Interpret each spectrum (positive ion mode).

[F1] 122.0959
{mz=105.0695; height=999; annotation=C8H9+ | mz=122.0964; height=170; annotation=C8H12N+ (precursor) | mz=106.0726; height=113 | mz=103.0557; height=56 | mz=79.0554; height=37 | mz=116.9702; height=21 | mz=112.9656; height=19 | mz=104.9532; height=10}
Which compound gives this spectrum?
Ion formula C8H12N+; adduct and structure open. Class: Benzene and substituted derivatives. tR 280 s.

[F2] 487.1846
{mz=215.0926; height=999 | mz=188.1020; height=596; annotation=C7H14N3O3+ | mz=487.1850; height=511; annotation=C21H24FN8O5+ (precursor) | mz=132.0524; height=495 | mz=273.1007; height=465 | mz=374.1261; height=445 | mz=245.1115; height=230 | mz=229.0886; height=129 | mz=120.0540; height=105; annotation=C6H6N3+ | mz=116.0431; height=102 | mz=272.0962; height=101 | mz=216.0939; height=101 | mz=105.0463; height=96; annotation=C3H6FN2O+ | mz=130.0357; height=85}
Identity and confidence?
C21H24FN8O5+ fits the precursor and fragments; [M+H]+ of C21H23FN8O5. Structure not assigned. tR 178 s.

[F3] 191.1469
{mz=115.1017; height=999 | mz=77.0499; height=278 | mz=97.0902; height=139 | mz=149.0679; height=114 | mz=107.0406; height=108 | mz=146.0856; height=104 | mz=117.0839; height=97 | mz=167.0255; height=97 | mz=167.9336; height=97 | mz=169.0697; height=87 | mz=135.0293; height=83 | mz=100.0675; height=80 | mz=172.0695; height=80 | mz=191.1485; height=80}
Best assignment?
No annotation. tR 188 s.

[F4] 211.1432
{mz=211.1437; height=999; annotation=C11H19N2O2+ (precursor) | mz=86.0973; height=232; annotation=C5H12N+ | mz=183.1501; height=156; annotation=C10H19N2O+ | mz=154.0685; height=72 | mz=114.0910; height=52; annotation=C6H12NO+ | mz=155.0818; height=41; annotation=C7H11N2O2+ | mz=98.0598; height=36; annotation=C5H8NO+ | mz=149.9410; height=27 | mz=175.0778; height=24 | mz=123.1196; height=22 | mz=102.9698; height=20 | mz=126.0736; height=20 | mz=131.0089; height=20 | mz=133.9801; height=20}
Identity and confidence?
Ion formula C11H19N2O2+; adduct and structure open. tR 236 s.
Chance of each structure for C11H18N2O2 [M+H]+: Cyclo(proline-leucine), CC(C)CC1NC(=O)C2CCCN2C1=O (0.25) | none of these (0.75)

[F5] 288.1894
{mz=86.0956; height=999; annotation=C5H12N+ | mz=175.1064; height=226; annotation=C7H15N2O3+ | mz=120.0797; height=152; annotation=C8H10N+ | mz=171.1109; height=151; annotation=C8H15N2O2+ | mz=84.0431; height=101; annotation=C4H6NO+ | mz=129.1007; height=93; annotation=C6H13N2O+ | mz=130.0628; height=90 | mz=118.0844; height=82; annotation=C5H12NO2+ | mz=87.0993; height=51 | mz=143.1164; height=50; annotation=C7H15N2O+ | mz=245.1266; height=48 | mz=288.1888; height=48; annotation=C13H26N3O4+ (precursor) | mz=217.1302; height=40 | mz=157.0947; height=31}
Identity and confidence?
Ion C13H26N3O4+, likely [M+H]+ of C13H25N3O4; structure open. Class: Polypeptides. tR 127 s.
Chance of each structure for C13H25N3O4 [M+H]+: Leu-Gly-Val, CC(C)CC(N)C(=O)NCC(=O)NC(C(=O)O)C(C)C (0.28) | Ile-Gly-Val, CCC(C)C(N)C(=O)NCC(=O)NC(C(=O)O)C(C)C (0.17) | none of these (0.55)

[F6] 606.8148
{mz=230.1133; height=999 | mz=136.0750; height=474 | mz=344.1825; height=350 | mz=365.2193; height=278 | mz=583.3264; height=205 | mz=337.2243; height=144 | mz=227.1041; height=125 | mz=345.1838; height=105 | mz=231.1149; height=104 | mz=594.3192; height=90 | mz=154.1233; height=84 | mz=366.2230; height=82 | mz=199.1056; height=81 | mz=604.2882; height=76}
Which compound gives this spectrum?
Not annotated. tR 204 s.

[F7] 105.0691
{mz=105.0705; height=999; annotation=C8H9+ (precursor) | mz=79.0539; height=122; annotation=C6H7+ | mz=103.0535; height=111 | mz=77.0375; height=48; annotation=C6H5+}
Identity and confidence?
Ion formula C8H9+; adduct and structure open. tR 327 s.

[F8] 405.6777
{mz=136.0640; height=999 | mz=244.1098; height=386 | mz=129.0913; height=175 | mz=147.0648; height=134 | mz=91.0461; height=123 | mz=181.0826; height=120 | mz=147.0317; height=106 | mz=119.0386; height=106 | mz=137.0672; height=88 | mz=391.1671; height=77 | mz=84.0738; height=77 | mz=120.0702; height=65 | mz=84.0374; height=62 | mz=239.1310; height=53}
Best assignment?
Unknown. tR 132 s.

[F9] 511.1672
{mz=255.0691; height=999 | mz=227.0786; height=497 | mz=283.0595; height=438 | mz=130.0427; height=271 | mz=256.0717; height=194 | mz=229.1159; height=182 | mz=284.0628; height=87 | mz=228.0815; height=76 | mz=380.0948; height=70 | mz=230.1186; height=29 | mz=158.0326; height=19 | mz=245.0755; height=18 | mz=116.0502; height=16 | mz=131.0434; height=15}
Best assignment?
Not annotated. tR 181 s.

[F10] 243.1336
{mz=197.1276; height=999; annotation=C10H17N2O2+ | mz=86.0955; height=815; annotation=C5H12N+ | mz=225.1224; height=723; annotation=C11H17N2O3+ | mz=84.0442; height=384; annotation=C4H6NO+ | mz=217.1324; height=201 | mz=130.0493; height=154; annotation=C5H8NO3+ | mz=120.0811; height=139; annotation=C8H10N+ | mz=147.1130; height=139; annotation=C6H15N2O2+ | mz=198.1268; height=78 | mz=84.0808; height=71; annotation=C5H10N+ | mz=141.0656; height=68; annotation=C6H9N2O2+ | mz=87.1003; height=67 | mz=243.1340; height=66; annotation=C11H19N2O4+ (precursor) | mz=226.1228; height=60}
Annotation?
Ion C11H19N2O4+, likely [M+H]+ of C11H18N2O4; structure open. tR 125 s.
Chance of each structure for C11H18N2O4 [M+H]+: CC(C)CC1NC(=O)C(CCC(=O)O)NC1=O (0.38) | Pyroglutamylleucine, CC(C)CC(NC(=O)C1CCC(=O)N1)C(=O)O (0.06) | 3-(5-butan-2-yl-3,6-dioxopiperazin-2-yl)propanoic acid, CCC(C)C1NC(=O)C(CCC(=O)O)NC1=O (0.06) | none of these (0.50)

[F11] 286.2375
{mz=132.1008; height=999; annotation=C6H14NO2+ | mz=86.0971; height=862; annotation=C5H12N+ | mz=81.0656; height=187 | mz=133.1051; height=168 | mz=110.0699; height=97 | mz=240.1107; height=95 | mz=215.0112; height=82 | mz=149.1229; height=79 | mz=223.1551; height=79 | mz=245.0297; height=79 | mz=258.8727; height=76 | mz=261.1521; height=74 | mz=116.0685; height=71 | mz=244.1364; height=71}
Which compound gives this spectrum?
Ion C16H32NO3+, likely [M+H]+ of C16H31NO3; structure open. tR 274 s.
Chance of each structure for C16H31NO3 [M+H]+: Leu-C10:0, CCCCCCCCCC(=O)NC(CC(C)C)C(=O)O (0.30) | 2-(decanoylamino)hexanoic acid, CCCCCCCCCC(=O)NC(CCCC)C(=O)O (0.09) | 2-(decanoylamino)-3-methylpentanoic acid, CCCCCCCCCC(=O)NC(C(=O)O)C(C)CC (in silico) (0.05) | none of these (0.56)

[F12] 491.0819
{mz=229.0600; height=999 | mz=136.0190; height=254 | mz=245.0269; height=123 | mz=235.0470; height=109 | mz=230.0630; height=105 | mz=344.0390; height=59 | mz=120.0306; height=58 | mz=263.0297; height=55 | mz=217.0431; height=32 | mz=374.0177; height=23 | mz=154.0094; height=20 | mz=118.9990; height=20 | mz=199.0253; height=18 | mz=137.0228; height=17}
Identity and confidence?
Unknown. tR 152 s.

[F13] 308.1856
{mz=182.0814; height=999; annotation=C9H12NO3+ | mz=136.0748; height=969; annotation=C8H10NO+ | mz=165.0558; height=566; annotation=C9H9O3+ | mz=123.0456; height=190 | mz=183.0823; height=133 | mz=119.0500; height=128; annotation=C8H7O+ | mz=306.2124; height=111 | mz=137.0756; height=108 | mz=147.0421; height=101; annotation=C9H7O2+ | mz=182.0508; height=84 | mz=152.0822; height=83 | mz=120.0506; height=74 | mz=263.1925; height=74 | mz=104.0511; height=71}
Best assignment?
C17H25NO4, [M+H]+: Tyr-C8:0 or an isomer (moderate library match). CCCCCCCC(=O)NC(Cc1ccc(O)cc1)C(=O)O. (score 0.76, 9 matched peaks). tR 196 s.

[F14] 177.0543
{mz=149.0231; height=999; annotation=C8H5O3+ | mz=150.0244; height=115 | mz=121.0289; height=112; annotation=C7H5O2+ | mz=167.0319; height=54 | mz=177.0561; height=36; annotation=C10H9O3+ (precursor) | mz=128.9997; height=15 | mz=120.9864; height=14 | mz=113.0405; height=13 | mz=122.0348; height=10}
Identity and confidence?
Ion formula C10H9O3+; adduct and structure open. tR 216 s.

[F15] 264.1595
{mz=166.0868; height=999; annotation=C9H12NO2+ | mz=120.0799; height=792; annotation=C8H10N+ phenylalanine immonium | mz=99.0781; height=104 | mz=167.0874; height=92 | mz=121.0822; height=73 | mz=103.0528; height=37; annotation=C8H7+ | mz=218.1542; height=37; annotation=C14H20NO+ | mz=149.0553; height=16 | mz=107.0480; height=13 | mz=168.1075; height=12 | mz=130.0772; height=12 | mz=121.1192; height=11 | mz=137.0824; height=11 | mz=208.0757; height=10}
What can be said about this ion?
Level 2: Phe-C6:0 | C15H21NO3 | [M+H]+ | CCCCCC(=O)NC(Cc1ccccc1)C(=O)O. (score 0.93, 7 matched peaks). tR 197 s.

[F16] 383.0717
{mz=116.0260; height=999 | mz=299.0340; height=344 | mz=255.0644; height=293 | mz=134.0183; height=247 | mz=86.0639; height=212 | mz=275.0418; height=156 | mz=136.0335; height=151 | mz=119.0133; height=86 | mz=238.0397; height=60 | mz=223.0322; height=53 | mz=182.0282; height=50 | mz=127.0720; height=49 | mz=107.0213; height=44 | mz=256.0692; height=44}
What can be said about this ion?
Unassigned. tR 166 s.

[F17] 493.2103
{mz=194.0959; height=999 | mz=223.1189; height=687 | mz=279.1020; height=550 | mz=229.1291; height=290 | mz=348.1509; height=232; annotation=C21H19FN3O+ | mz=376.1453; height=197 | mz=195.0992; height=188 | mz=269.1197; height=140; annotation=C15H14FN4+ | mz=224.1240; height=140 | mz=251.1091; height=122; annotation=C14H16FO3+ | mz=124.0610; height=114 | mz=349.1609; height=107 | mz=280.1044; height=103 | mz=154.1026; height=102; annotation=C9H13FN+}
Best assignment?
Best formula C24H25FN8O3 as [M+H]+; not identified further. tR 186 s.

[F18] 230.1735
{mz=132.1009; height=999; annotation=C6H14NO2+ | mz=86.0953; height=644; annotation=C5H12N+ | mz=99.0807; height=245; annotation=C6H11O+ | mz=181.0942; height=146 | mz=133.1050; height=116 | mz=184.1697; height=95; annotation=C11H22NO+ | mz=87.1011; height=36 | mz=212.1772; height=28 | mz=155.1398; height=21 | mz=100.0852; height=19 | mz=88.1057; height=17 | mz=187.0713; height=17 | mz=190.1215; height=15 | mz=142.0482; height=14}
Identity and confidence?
Ion C12H24NO3+, likely [M+H]+ of C12H23NO3; structure open. tR 194 s.

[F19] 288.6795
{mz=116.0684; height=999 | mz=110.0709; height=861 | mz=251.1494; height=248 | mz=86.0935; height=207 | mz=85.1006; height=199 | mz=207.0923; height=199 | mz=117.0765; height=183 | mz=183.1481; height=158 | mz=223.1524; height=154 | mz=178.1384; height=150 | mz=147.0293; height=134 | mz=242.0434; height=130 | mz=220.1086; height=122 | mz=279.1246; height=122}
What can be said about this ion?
No annotation. tR 206 s.

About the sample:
Species named by the depositors: Escherichia coli
Mass spectrometer: maXis 4G
Material: culture supernatant
Medium: tryptic soy broth
Extract: solid-phase extraction, methanol eluate
Dataset: AMG Bloom Attack
